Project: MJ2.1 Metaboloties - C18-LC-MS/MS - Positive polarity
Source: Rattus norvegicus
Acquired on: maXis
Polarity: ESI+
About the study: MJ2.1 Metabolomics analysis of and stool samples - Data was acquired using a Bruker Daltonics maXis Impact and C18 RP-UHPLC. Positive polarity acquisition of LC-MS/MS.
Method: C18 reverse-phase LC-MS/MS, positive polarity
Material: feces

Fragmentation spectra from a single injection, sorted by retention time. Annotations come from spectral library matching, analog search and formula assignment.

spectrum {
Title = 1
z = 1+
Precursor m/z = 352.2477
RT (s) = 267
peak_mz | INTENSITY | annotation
81.0701 | 17 | C6H9+
95.0854 | 57 | C7H11+
107.0855 | 16 | C8H11+
109.1010 | 19 | C8H13+
121.1013 | 35 | C9H13+
131.0853 | 10 | C10H11+
147.1167 | 12 | C11H15+
157.1014 | 25 | C12H13+
171.1165 | 14 | C13H15+
173.1322 | 10 | C13H17+
209.1325 | 11 | 
219.1377 | 13 | C14H19O2+
229.1946 | 30 | C17H25+
275.2000 | 100 | C18H27O2+ (loss of C2H7NO2)
}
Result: Level 3: related to the [M+NH4]+ ion of 6-acetyloxy-7-ethenyl-1,4a,7-trimethyl-3,4,4b,5,6,8,10,10a-octahydro-2H-phenanthrene-1-carboxylic acid, C=CC1(C)CC2=CCC3C(C)(C(=O)O)CCCC3(C)C2CC1OC(C)=O, with -C2H2 (-26.0157 Da). Ion C20H34NO4+, neutral C20H30O4. The link is tentative.

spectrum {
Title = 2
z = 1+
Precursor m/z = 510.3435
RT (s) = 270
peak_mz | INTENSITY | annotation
81.0701 | 20 | C6H9+
95.0854 | 27 | C7H11+
105.0698 | 10 | C8H9+
107.0854 | 12 | C8H11+
109.1012 | 28 | C8H13+
119.0855 | 22 | C9H11+
133.1011 | 24 | C10H13+
145.1004 | 10 | C11H13+
147.1171 | 10 | C11H15+
159.1172 | 10 | C12H15+
171.1164 | 9 | C13H15+
421.2730 | 20 | C28H37O3+ (loss of H11NO4)
439.2831 | 100 | C28H39O4+ (loss of H9NO3)
457.2952 | 35 | C28H41O5+ (loss of 2 H2O + NH3)
}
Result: Likely formula C28H44O7 ([M+NH4]+, ion C28H48NO7+). Likely class: Steroids and steroid derivatives. (p = 0.90)

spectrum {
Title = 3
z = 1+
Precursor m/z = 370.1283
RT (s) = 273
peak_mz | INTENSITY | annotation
57.0703 | 21 | C4H9+
157.1017 | 12 | C12H13+
191.0702 | 12 | C11H11O3+
270.0755 | 56 | C15H12NO4+
280.0599 | 15 | C16H10NO4+ (loss of C4H10O2)
298.0702 | 100 | C16H12NO5+ (loss of C4H8O)
300.1964 | 10 | 
312.1234 | 10 | C18H18NO4+ (loss of C2H2O2)
324.1225 | 35 | C19H18NO4+ (loss of CH2O2)
326.1381 | 38 | C19H20NO4+ (loss of CO2)
351.2314 | 14 | 
352.1182 | 15 | C20H18NO5+ (loss of H2O)
353.2477 | 12 | 
354.1337 | 97 | 
}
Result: Tentative composition C20H20NO6+. (p = 0.82)

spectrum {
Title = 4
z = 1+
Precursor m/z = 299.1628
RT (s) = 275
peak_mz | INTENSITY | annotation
107.0854 | 12 | C8H11+
145.1014 | 5 | C11H13+
147.0807 | 6 | C10H11O+
155.0855 | 100 | C12H11+
173.0962 | 5 | C12H13O+
181.1013 | 5 | C14H13+
195.1164 | 5 | C15H15+
209.1331 | 8 | C16H17+ (loss of C3H6O3)
211.1483 | 23 | C16H19+ (loss of C3H4O3)
252.1834 | 4 | 
253.1587 | 64 | C18H21O+ (loss of CH2O2)
253.1945 | 5 | 
254.1612 | 5 | 
299.1642 | 87 | precursor
}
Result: Ion formula C19H23O3+; adduct and structure open. (p = 1.00).
Candidates for C19H22O3 [M+H]+, with the chance of each: CC(=O)c1ccc2c(c1)C1C(=O)OCC3(C)CCCC2(C)C13: 7% | CC(C)c1ccc2c(c1)C(=O)CC1C3(C)CCCC21OC3=O: 4% | none of these: 89%

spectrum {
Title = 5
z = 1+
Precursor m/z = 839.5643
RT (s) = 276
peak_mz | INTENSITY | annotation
94.0754 | 4 | 
191.8361 | 4 | 
196.9440 | 5 | 
289.9438 | 5 | 
331.1888 | 9 | 
429.2609 | 11 | C24H38NaO5+
430.2667 | 18 | 
431.2761 | 100 | C24H40NaO5+
432.2800 | 7 | 
}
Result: Ion formula C48H80NaO10+; adduct and structure open. (p = 1.00)

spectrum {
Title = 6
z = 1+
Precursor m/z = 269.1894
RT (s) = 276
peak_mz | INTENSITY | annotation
56.9653 | 23 | 
95.0854 | 19 | C7H11+
97.9910 | 11 | 
116.0018 | 11 | 
175.1119 | 11 | C12H15O+ (loss of C7H10)
187.1117 | 18 | C13H15O+ (loss of C6H10)
189.1267 | 9 | C13H17O+ (loss of C6H8)
195.1167 | 79 | C15H15+ (loss of C4H10O)
196.0927 | 10 | 
205.0977 | 11 | 
223.1484 | 21 | C17H19+ (loss of C2H6O)
236.1564 | 23 | C18H20+•
251.1805 | 83 | C19H23+ (loss of H2O)
269.1901 | 100 | precursor
}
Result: Ion formula C19H25O+; adduct and structure open. (p = 1.00)

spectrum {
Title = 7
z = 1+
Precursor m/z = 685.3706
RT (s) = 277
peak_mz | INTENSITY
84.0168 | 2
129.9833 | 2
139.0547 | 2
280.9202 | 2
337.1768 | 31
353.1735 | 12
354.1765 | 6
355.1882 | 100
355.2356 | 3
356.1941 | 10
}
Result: Unknown.

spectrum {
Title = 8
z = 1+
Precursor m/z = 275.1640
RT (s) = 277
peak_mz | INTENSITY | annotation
56.9652 | 8 | 
95.0853 | 9 | C7H11+
97.0646 | 8 | C6H9O+
107.0491 | 22 | C7H7O+
109.1009 | 10 | C8H13+
133.0646 | 10 | C9H9O+
147.0804 | 32 | C10H11O+
159.0796 | 10 | C11H11O+
173.0958 | 15 | C12H13O+
214.1114 | 17 | 
223.1166 | 30 | 
229.1588 | 29 | C16H21O+ (loss of CH2O2)
232.1220 | 27 | 
275.1638 | 100 | precursor
}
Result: Likely formula C17H22O3 ([M+H]+, ion C17H23O3+). (p = 0.93).
Candidates for C17H22O3 [M+H]+, with the chance of each: Podocarpic acid, CC1(C(=O)O)CCCC2(C)c3cc(O)ccc3CCC12: 45% | 13-Hydroxy-8,11,13-podocarpatrien-18-oic acid, CC1(C(=O)O)CCCC2(C)c3ccc(O)cc3CCC12: 13% | CC12CCC(=O)C=C1CCC1C2=CCCC1(C)C(=O)O: 5% | none of these: 37%

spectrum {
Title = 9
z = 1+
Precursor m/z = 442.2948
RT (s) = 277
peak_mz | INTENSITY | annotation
58.0656 | 2 | 
72.0810 | 43 | C4H10N+
91.0543 | 25 | C7H7+
97.1013 | 6 | C7H13+
107.0855 | 2 | C8H11+
116.1068 | 2 | C6H14NO+
143.1063 | 2 | C8H15O2+
300.1957 | 2 | C19H26NO2+
350.2328 | 16 | C20H32NO4+ (loss of C7H8)
425.2669 | 2 | C27H37O4+ (loss of NH3)
442.2950 | 100 | precursor
}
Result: Tentative composition C27H40NO4+. (p = 0.74).
Candidates for C27H40NO4 [M]+, with the chance of each: CC(C)(CC(C)(C)c1ccc(OCCOCC[N+](C)(C)Cc2ccccc2)cc1)C(=O)O (in silico): 12% | none of these: 88%

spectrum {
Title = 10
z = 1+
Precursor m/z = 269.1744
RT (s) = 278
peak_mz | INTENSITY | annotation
56.9653 | 9 | 
57.0703 | 5 | C4H9+
78.9758 | 4 | 
81.0697 | 4 | C6H9+
83.0854 | 4 | C6H11+
90.0443 | 5 | 
95.0855 | 7 | C7H11+
97.0284 | 7 | C5H5O2+
99.0442 | 8 | C5H7O2+
139.0753 | 5 | C8H11O2+
223.1692 | 50 | C14H23O2+ (loss of CH2O2)
233.1520 | 7 | 
238.1219 | 10 | 
251.1635 | 100 | C15H23O3+ (loss of H2O)
}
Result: Likely formula C15H24O4 ([M+H]+, ion C15H25O4+). (p = 0.95)

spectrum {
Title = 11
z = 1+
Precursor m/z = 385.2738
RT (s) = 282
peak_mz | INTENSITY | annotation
93.0700 | 11 | 
107.0854 | 14 | C8H11+
109.1011 | 12 | C8H13+
121.1012 | 14 | C9H13+
133.1014 | 16 | C10H13+
145.1012 | 11 | C11H13+
147.1165 | 12 | C11H15+
159.1169 | 15 | C12H15+
171.1170 | 17 | C13H15+
173.0961 | 14 | 
173.1326 | 21 | C13H17+
367.2242 | 12 | 
367.2636 | 49 | C25H35O2+ (loss of H2O)
385.2749 | 100 | precursor
}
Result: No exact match. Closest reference: 1beta,3alpha,7alpha-Trihydroxy-5beta-cholan-24-oic Acid, CC(CCC(=O)O)C1CCC2C3C(O)CC4CC(O)CC(O)C4(C)C3CCC12C ([M+H-2H2O]+ 373.2737), shifted by +12.0000 (+C). That gives C25H37O3+. Treat the relationship as a lead only.

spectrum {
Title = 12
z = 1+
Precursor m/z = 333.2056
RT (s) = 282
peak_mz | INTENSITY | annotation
95.0854 | 35 | C7H11+
121.1009 | 61 | C9H13+
133.1012 | 31 | C10H13+
135.1169 | 26 | C10H15+
145.1011 | 50 | C11H13+
149.0962 | 31 | C10H13O+
159.1170 | 25 | C12H15+
175.1116 | 26 | C12H15O+
241.1949 | 23 | 
243.2100 | 24 | 
269.1895 | 100 | C19H25O+ (loss of CH2O2 + H2O)
287.2005 | 58 | C19H27O2+ (loss of CH2O2)
315.1948 | 47 | C20H27O3+ (loss of H2O)
333.2040 | 65 | precursor
}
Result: Level 3: related to the [M+H-H2O]+ ion of 12,15-dihydroxy-7-methyl-8-oxabicyclo[11.3.0]hexadeca-2,10-dien-9-one, CC1CCCC=CC2CC(O)CC2C(O)C=CC(=O)O1, with +C4H6O (+70.0419 Da). Ion formula C20H29O4+. The formula is firmer than the structure.

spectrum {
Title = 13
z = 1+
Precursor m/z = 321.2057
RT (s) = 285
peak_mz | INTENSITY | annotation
55.0547 | 21 | C4H7+
83.0856 | 34 | C6H11+
107.0857 | 8 | C8H11+
135.0800 | 23 | C9H11O+
145.1017 | 9 | C11H13+
189.1272 | 36 | C13H17O+
197.0798 | 11 | C10H13O4+
197.1331 | 20 | 
233.1172 | 10 | C14H17O3+ (loss of C5H12O)
237.1114 | 9 | C13H17O4+ (loss of C6H12)
239.1798 | 23 | C18H23+ (loss of CH6O4)
257.1898 | 100 | C18H25O+ (loss of CH2O2 + H2O)
303.1952 | 31 | C19H27O3+ (loss of H2O)
321.2045 | 19 | precursor
}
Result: Likely formula C19H28O4 ([M+H]+, ion C19H29O4+). (p = 0.95).
Candidates for C19H28O4 [M+H]+, with the chance of each: CC1(C(=O)O)CCCC2(C)C1CC(=O)C13CC(O)C(CCC12)C3: 6% | CC1(C(=O)O)CCCC2(C)C3CC4(O)CCC3(CCC12)CC4=O: 4% | CC1(C(=O)O)CCCC2(C)C3CCC4(O)CC3(CCC12)CC4=O: 3% | none of these: 87%

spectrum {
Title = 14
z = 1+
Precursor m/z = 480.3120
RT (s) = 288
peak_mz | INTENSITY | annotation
75.0265 | 100 | C3H7S+
92.0528 | 30 | C3H10NS+
95.0853 | 8 | C7H11+
209.1330 | 12 | C16H17+
227.1433 | 17 | C16H19O+
235.1490 | 8 | C18H19+
317.2258 | 22 | C24H29+
335.2365 | 46 | C24H31O+
353.2467 | 14 | C24H33O2+
426.2827 | 24 | C27H40NOS+ (loss of 3 H2O)
444.2928 | 36 | C27H42NO2S+ (loss of 2 H2O)
445.2942 | 8 | 
462.3034 | 44 | C27H44NO3S+ (loss of H2O)
463.3098 | 8 | 
}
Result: Likely formula C27H45NO4S ([M+H]+, ion C27H46NO4S+). Likely class: Steroids and steroid derivatives. (p = 0.92).
Candidates for C27H45NO4S [M+H]+, with the chance of each: CSCCNC(=O)CCC(C)C1CCC2C3C(O)CC4CC(O)CCC4(C)C3CC(=O)C12C (in silico): 14% | none of these: 86%

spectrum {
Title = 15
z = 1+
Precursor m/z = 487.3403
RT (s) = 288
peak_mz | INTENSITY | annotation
81.0701 | 6 | C6H9+
95.0853 | 7 | C7H11+
107.0853 | 14 | C8H11+
109.1012 | 6 | C8H13+
119.0855 | 6 | C9H11+
121.1010 | 18 | C9H13+
123.1172 | 6 | C9H15+
187.1468 | 6 | 
189.1632 | 7 | C14H21+
205.1588 | 5 | C14H21O+
409.2747 | 8 | C27H37O3+ (loss of C3H10O2)
410.2770 | 6 | 
469.2889 | 7 | 
487.3389 | 100 | precursor
}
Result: Ion formula C30H47O5+; adduct and structure open. (p = 0.98)

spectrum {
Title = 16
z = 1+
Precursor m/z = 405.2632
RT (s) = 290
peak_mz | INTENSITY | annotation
81.0700 | 34 | C6H9+
93.0698 | 32 | C7H9+
95.0855 | 36 | C7H11+
105.0699 | 97 | C8H9+
107.0854 | 44 | C8H11+
133.1011 | 35 | C10H13+
145.1012 | 44 | C11H13+
147.1168 | 36 | C11H15+
323.2362 | 37 | C23H31O+ (loss of CH6O4)
341.2475 | 100 | 
351.2322 | 61 | C24H31O2+ (loss of 3 H2O)
359.2583 | 37 | 
369.2421 | 77 | C24H33O3+ (loss of 2 H2O)
387.2530 | 100 | C24H35O4+ (loss of H2O)
}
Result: Level 3: related to the [M+H-H2O]+ ion of cholic acid, CC(CCC(=O)O)C1CCC2C3C(O)CC4CC(O)CCC4(C)C3CC(O)C12C, with +O -H2 (+13.9793 Da). That gives C24H37O5+. The link is tentative.

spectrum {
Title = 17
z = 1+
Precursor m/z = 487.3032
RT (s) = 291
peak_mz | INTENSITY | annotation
81.0701 | 42 | C6H9+
93.0700 | 35 | C7H9+
95.0854 | 52 | C7H11+
107.0853 | 100 | C8H11+
109.1012 | 81 | C8H13+
121.1010 | 39 | C9H13+
145.1011 | 54 | C11H13+
173.1322 | 29 | C13H17+
233.1512 | 29 | C13H22NaO2+
369.2043 | 31 | C21H30NaO4+
425.3005 | 33 | C26H42NaO3+ (loss of CH2O3)
445.2554 | 32 | C24H38NaO6+ (loss of C3H6)
451.2850 | 48 | 
469.2929 | 44 | C27H42NaO5+ (loss of H2O)
}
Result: Likely formula C27H44O6 ([M+Na]+, ion C27H44NaO6+). (p = 0.93).
Candidates for C27H44O6 [M+Na]+, with the chance of each: Ecdysone, CC(C(O)CCC(C)(C)O)C1CCC2(O)C3=CC(=O)C4CC(O)C(O)CC4(C)C3CCC12C: 10% | Ponasterone A, CC(C)CCC(O)C(C)(O)C1CCC2(O)C3=CC(=O)C4CC(O)C(O)CC4(C)C3CCC12C: 3% | none of these: 87%

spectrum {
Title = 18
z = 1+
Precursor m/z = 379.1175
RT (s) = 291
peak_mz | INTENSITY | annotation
107.0491 | 19 | C7H7O+
121.0648 | 3 | 
147.0444 | 7 | C9H7O2+
149.0967 | 3 | 
153.0183 | 3 | 
165.0183 | 68 | C8H5O4+
183.0289 | 100 | C8H7O5+
191.0340 | 7 | C10H7O4+
259.0594 | 3 | 
267.1747 | 4 | 
273.0754 | 38 | C15H13O5+
285.0755 | 74 | C16H13O5+ (loss of C6H6O)
286.0806 | 3 | 
379.1177 | 37 | precursor
}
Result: Likely formula C22H18O6 ([M+H]+, ion C22H19O6+). (p = 0.99).
Candidates for C22H18O6 [M+H]+, with the chance of each: Phelligrin A, O=C1CC(c2ccc(O)cc2)Oc2cc(O)c(Cc3ccccc3O)c(O)c21: 13% | O=C1CC(c2ccc(O)cc2)Oc2c(Cc3ccccc3O)c(O)cc(O)c21 (in silico): 4% | none of these: 83%

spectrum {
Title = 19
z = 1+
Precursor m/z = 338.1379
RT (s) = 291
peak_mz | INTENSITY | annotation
57.0704 | 49 | C4H9+
109.1013 | 7 | C8H13+
121.1012 | 8 | C9H13+
137.0236 | 9 | C7H5O3+
145.1012 | 7 | C11H13+
193.0855 | 11 | C11H13O3+
240.0658 | 9 | C14H10NO3+ (loss of C6H10O)
254.0817 | 60 | C15H12NO3+ (loss of C5H8O)
255.2090 | 7 | 
264.0662 | 8 | C16H10NO3+ (loss of C4H10O)
273.2202 | 11 | 
282.0757 | 100 | C16H12NO4+ (loss of C4H8)
310.1426 | 43 | C19H20NO3+ (loss of CO)
338.1393 | 34 | precursor
}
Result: Ion formula C20H20NO4+; adduct and structure open. (p = 0.92)

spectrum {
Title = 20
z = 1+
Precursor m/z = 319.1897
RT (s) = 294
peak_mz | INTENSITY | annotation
107.0854 | 7 | C8H11+
121.1011 | 9 | C9H13+
125.0961 | 9 | C8H13O+
147.1168 | 9 | C11H15+
149.0958 | 10 | C10H13O+
165.0911 | 100 | C10H13O2+
177.0910 | 12 | C11H13O2+
189.0911 | 8 | C12H13O2+
193.1220 | 11 | C12H17O2+
203.1069 | 30 | C13H15O2+
273.2213 | 21 | 
283.1693 | 25 | C19H23O2+ (loss of 2 H2O)
301.1799 | 27 | C19H25O3+ (loss of H2O)
319.1903 | 11 | precursor
}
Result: Ion formula C19H27O4+; adduct and structure open. (p = 1.00)

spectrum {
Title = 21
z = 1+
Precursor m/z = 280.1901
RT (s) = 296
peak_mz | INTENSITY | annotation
67.0544 | 11 | C5H7+
81.0699 | 19 | C6H9+
95.0854 | 14 | C7H11+
109.1012 | 8 | C8H13+
118.9674 | 5 | 
123.1166 | 5 | C9H15+
127.0751 | 11 | C7H11O2+
137.0958 | 8 | C9H13O+
141.9834 | 7 | 
149.0962 | 100 | C10H13O+
150.0999 | 3 | 
245.1536 | 34 | C16H21O2+ (loss of H2O + NH3)
246.1566 | 3 | 
263.1633 | 2 | 
}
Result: Likely formula C16H22O3 ([M+NH4]+, ion C16H26NO3+). (p = 0.97).
Candidates for C16H22O3 [M+NH4]+, with the chance of each: CC(=CCc1c(O)cc(C)c(C)c1C)CCC(=O)O: 9% | Cc1cc(C)c2c(c1C)OC(C)(CCC(=O)O)CC2 (in silico): 7% | none of these: 84%

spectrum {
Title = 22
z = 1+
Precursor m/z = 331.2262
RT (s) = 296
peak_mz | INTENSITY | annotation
81.0700 | 10 | C6H9+
107.0855 | 10 | C8H11+
121.0649 | 16 | C8H9O+
121.1014 | 9 | C9H13+
145.1013 | 18 | C11H13+
149.0599 | 10 | C9H9O2+
159.0809 | 10 | C11H11O+
163.1119 | 48 | C11H15O+
203.1064 | 18 | C13H15O2+
285.1860 | 10 | C19H25O2+ (loss of C2H6O)
295.2041 | 8 | C21H27O+ (loss of 2 H2O)
313.1802 | 10 | 
313.2148 | 15 | C21H29O2+ (loss of H2O)
331.2267 | 100 | precursor
}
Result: Ion formula C21H31O3+; adduct and structure open. (p = 1.00)

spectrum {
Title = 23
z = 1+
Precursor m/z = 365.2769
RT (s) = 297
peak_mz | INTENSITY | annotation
81.0699 | 9 | C6H9+
126.0526 | 59 | C4H9NNaO2+
165.1265 | 6 | C11H17O+
240.2337 | 26 | 
262.2141 | 43 | C15H29NNaO+
301.1828 | 8 | 
307.2713 | 42 | C17H36N2NaO+ (loss of C2H2O2)
365.2784 | 100 | precursor
}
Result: [M+Na]+ of C19H38N2O3: Lauramidopropyl betaine, CCCCCCCCCCCC(=O)NCCC[N+](C)(C)CC(=O)[O-], or an isomer much like it. Likely class: Carboxylic acids and derivatives. (p = 0.93).
Candidates for C19H38N2O3 [M+Na]+, with the chance of each: Lauramidopropyl betaine, CCCCCCCCCCCC(=O)NCCC[N+](C)(C)CC(=O)[O-]: 93% | none of these: 7%

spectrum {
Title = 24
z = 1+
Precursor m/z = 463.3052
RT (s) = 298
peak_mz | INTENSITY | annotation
95.0855 | 27 | C7H11+
97.1011 | 40 | 
109.1011 | 32 | C8H13+
147.1165 | 19 | C11H15+
157.1015 | 18 | C12H13+
171.1165 | 24 | C13H15+
183.1168 | 20 | C14H15+
367.2643 | 24 | 
381.2790 | 65 | C26H37O2+ (loss of CH6O4)
391.2621 | 20 | C27H35O2+ (loss of H8O4)
399.2894 | 63 | C26H39O3+ (loss of CH2O2 + H2O)
409.2729 | 100 | C27H37O3+ (loss of 3 H2O)
427.2820 | 86 | 
445.2939 | 55 | C27H41O5+ (loss of H2O)
}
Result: Level 3: related to the [M+H]+ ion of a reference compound, CC(CCC(=O)O)C1CCC2C3C(=O)C(O)C4CC(O)CCC4(C)C3CCC12C, with +C3H4O (+56.0262 Da). Ion C27H43O6+, neutral C27H42O6. The formula is firmer than the structure.

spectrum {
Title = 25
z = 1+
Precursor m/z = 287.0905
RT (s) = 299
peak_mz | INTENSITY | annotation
119.0489 | 3 | C8H7O+
123.0442 | 2 | C7H7O2+
147.0440 | 52 | C9H7O2+
148.0473 | 2 | 
153.0180 | 5 | 
161.0596 | 4 | 
167.0339 | 69 | C8H7O4+
168.0371 | 3 | 
185.0446 | 4 | 
287.0909 | 100 | precursor
}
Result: Level 2: Sakuranetin | C16H14O5 | [M+H]+ | c1c(OC)cc(O)c2c1OC(c1ccc(O)cc1)CC2=O

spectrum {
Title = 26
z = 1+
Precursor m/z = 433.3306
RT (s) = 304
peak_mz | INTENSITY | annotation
81.0700 | 22 | C6H9+
95.0856 | 36 | C7H11+
107.0854 | 10 | C8H11+
109.1013 | 23 | C8H13+
121.1013 | 11 | C9H13+
135.1167 | 12 | C10H15+
147.1169 | 11 | C11H15+
159.1168 | 11 | C12H15+
175.1117 | 30 | C12H15O+
379.3004 | 11 | C27H39O+ (loss of 3 H2O)
397.3103 | 21 | C27H41O2+ (loss of 2 H2O)
415.3209 | 100 | C27H43O3+ (loss of H2O)
416.3251 | 13 | 
433.3317 | 67 | precursor
}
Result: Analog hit: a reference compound | CC(CCC(=O)O)C1CCC2C3CC(=O)C4CC(O)CCC4(C)C3CCC12C | [M+H]+ | delta +42.0470 | +C3H6. Likely C27H44O4, observed as [M+H]+. Treat the relationship as a lead only.

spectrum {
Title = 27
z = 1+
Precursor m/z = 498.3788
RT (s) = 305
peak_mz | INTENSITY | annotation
81.0698 | 8 | C6H9+
95.0853 | 20 | C7H11+
107.0855 | 18 | C8H11+
109.1012 | 9 | C8H13+
121.1011 | 8 | C9H13+
149.0961 | 24 | C10H13O+
149.1332 | 7 | C11H17+
159.1172 | 9 | C12H15+
253.1954 | 8 | C19H25+
409.3100 | 100 | C28H41O2+ (loss of H11NO4)
410.3123 | 16 | 
427.3197 | 76 | C28H43O3+ (loss of H9NO3)
428.3210 | 8 | 
445.3342 | 36 | 
}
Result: Likely formula C28H48O6 ([M+NH4]+, ion C28H52NO6+). (p = 0.98).
Candidates for C28H48O6 [M+NH4]+, with the chance of each: CC(C)C(CCC(C)C1CCC2C3C(O)CC4CC(O)C(O)CC4(C)C3CC(O)C12C)C(=O)O: 6% | CC(CCC(C)(O)C(C)C(=O)O)C1CCC2C3C(O)CC4CC(O)CCC4(C)C3CC(O)C12C: 4% | none of these: 90%

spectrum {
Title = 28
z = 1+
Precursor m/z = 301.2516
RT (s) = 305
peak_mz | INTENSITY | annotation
81.0701 | 24 | C6H9+
95.0856 | 24 | C7H11+
107.0856 | 22 | C8H11+
109.1012 | 23 | C8H13+
121.1012 | 24 | C9H13+
135.1166 | 34 | C10H15+
149.1325 | 26 | C11H17+
159.1166 | 21 | C12H15+
161.1325 | 21 | C12H17+
163.1482 | 24 | C12H19+
187.1480 | 27 | C14H19+
189.1637 | 21 | C14H21+
283.2414 | 100 | C21H31+ (loss of H2O)
301.2516 | 66 | precursor
}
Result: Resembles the [M+H-H2O]+ spectrum of Androsterone (CC12CCC3C(CCC4CC(O)CCC43C)C1CCC2=O, m/z 273.2213); the precursor differs by +C2H4. Ion formula C21H33O+. Treat the relationship as a lead only.

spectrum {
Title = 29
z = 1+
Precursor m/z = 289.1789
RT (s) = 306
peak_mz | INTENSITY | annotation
56.9653 | 15 | 
57.0339 | 43 | C3H5O+
81.0700 | 14 | C6H9+
85.0647 | 13 | C5H9O+
95.0857 | 15 | C7H11+
107.0855 | 9 | C8H11+
113.0961 | 15 | C7H13O+
137.0963 | 14 | C9H13O+
165.0909 | 55 | C10H13O2+
189.1269 | 25 | C13H17O+
205.1221 | 24 | C13H17O2+ (loss of C5H8O)
217.1224 | 100 | C14H17O2+ (loss of C4H8O)
271.1689 | 26 | C18H23O2+ (loss of H2O)
289.1792 | 29 | precursor
}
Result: Ion formula C18H25O3+; adduct and structure open. (p = 0.99)

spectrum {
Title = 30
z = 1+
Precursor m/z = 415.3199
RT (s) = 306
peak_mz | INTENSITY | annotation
81.0700 | 36 | C6H9+
95.0853 | 29 | C7H11+
107.0855 | 21 | C8H11+
109.1011 | 25 | C8H13+
121.1012 | 21 | C9H13+
133.1011 | 19 | C10H13+
147.1167 | 25 | C11H15+
159.1170 | 18 | C12H15+
161.1322 | 23 | C12H17+
255.2104 | 18 | C19H27+
287.2002 | 16 | C19H27O2+
357.2802 | 40 | C24H37O2+ (loss of C3H6O)
397.3113 | 100 | C27H41O2+ (loss of H2O)
415.3224 | 24 | precursor
}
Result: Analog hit: zymosterone | CC(C)=CCCC(C)C1CCC2C3=C(CCC21C)C1(C)CCC(=O)CC1CC3 | [M+H]+ | delta +31.9898 | +O2. Formula C27H42O3, [M+H]+. The scaffold is a hypothesis. Co-elutes with 26, which gives this ion as a fragment: possibly formed in the source.
